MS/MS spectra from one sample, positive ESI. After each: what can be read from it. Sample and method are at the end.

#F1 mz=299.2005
[299.1999, 999] "precursor"; [281.1893, 83] "C20H25O+ loss of H2O"; [253.1943, 90]; [157.1007, 81] "C12H13+"; [149.0956, 78] "C10H13O+"; [145.1008, 125] "C11H13+"; [133.1009, 74] "C10H13+"; [119.0858, 193] "C9H11+"; [109.1012, 102] "C8H13+"; [95.0859, 72] "C7H11+"
Best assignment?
Ion formula C20H27O2+; adduct and structure open. Confidence 1.00. CE 27.5.

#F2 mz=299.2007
[299.2002, 559] "precursor"; [281.1905, 82] "C20H25O+ loss of H2O"; [173.1329, 126] "C13H17+"; [145.1012, 108] "C11H13+"; [133.1013, 61] "C10H13+"; [131.0857, 133] "C10H11+"; [125.0961, 69] "C8H13O+"; [119.0857, 999] "C9H11+"; [107.0858, 96] "C8H11+"; [97.0651, 82] "C6H9O+"
What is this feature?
Ion formula C20H27O2+; adduct and structure open. Confidence 1.00. CE 27.5.

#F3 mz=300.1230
[300.1233, 35] "precursor"; [136.0757, 999] "C8H10NO+"; [132.0807, 25]; [120.0810, 52] "C8H10N+"; [119.0492, 60] "C8H7O+"; [105.0339, 647] "C7H5O+"; [103.0546, 12]; [95.0495, 23]; [91.0548, 306] "C7H7+"; [58.0297, 98] "C2H4NO+"
Best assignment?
C17H18NO4+; most likely C17H17NO4 as [M+H]+. No structure assigned. Confidence 0.92. CE 27.5.
Possible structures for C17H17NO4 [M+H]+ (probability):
  3-[benzoyl(methyl)amino]-2-hydroxy-3-phenylpropanoic acid, CN(C(=O)c1ccccc1)C(c1ccccc1)C(O)C(=O)O, p=0.45
  something else, p=0.55

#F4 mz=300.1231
[300.1231, 133] "precursor"; [269.0818, 19]; [136.0758, 67] "C8H10NO+"; [132.0807, 28]; [120.0810, 205] "C8H10N+"; [119.0494, 12]; [105.0340, 999] "C7H5O+"; [95.0496, 38]; [91.0547, 16]
Identity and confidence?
C17H18NO4+; most likely C17H17NO4 as [M+H]+. No structure assigned. Confidence 0.90. CE 27.5.
Possible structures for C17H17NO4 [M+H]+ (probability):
  3-[benzoyl(methyl)amino]-2-hydroxy-3-phenylpropanoic acid, CN(C(=O)c1ccccc1)C(c1ccccc1)C(O)C(=O)O, p=0.45
  something else, p=0.55

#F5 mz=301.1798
[301.1801, 999] "precursor"; [283.2053, 39]; [283.1697, 190] "C19H23O2+ loss of H2O"; [265.1589, 53] "C19H21O+ loss of 2 H2O"; [237.1636, 53] "C18H21+ loss of CH2O2 + H2O"; [185.1325, 32] "C14H17+"; [173.0961, 30] "C12H13O+"; [145.1011, 41] "C11H13+"; [119.0858, 31] "C9H11+"; [81.0706, 30] "C6H9+"
What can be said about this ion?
Ion formula C19H25O3+; adduct and structure open. Confidence 1.00. CE 27.5.

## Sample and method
Source given for the study: Taxus wallichiana var. chinensis
Instrument: Q Exactive
Study: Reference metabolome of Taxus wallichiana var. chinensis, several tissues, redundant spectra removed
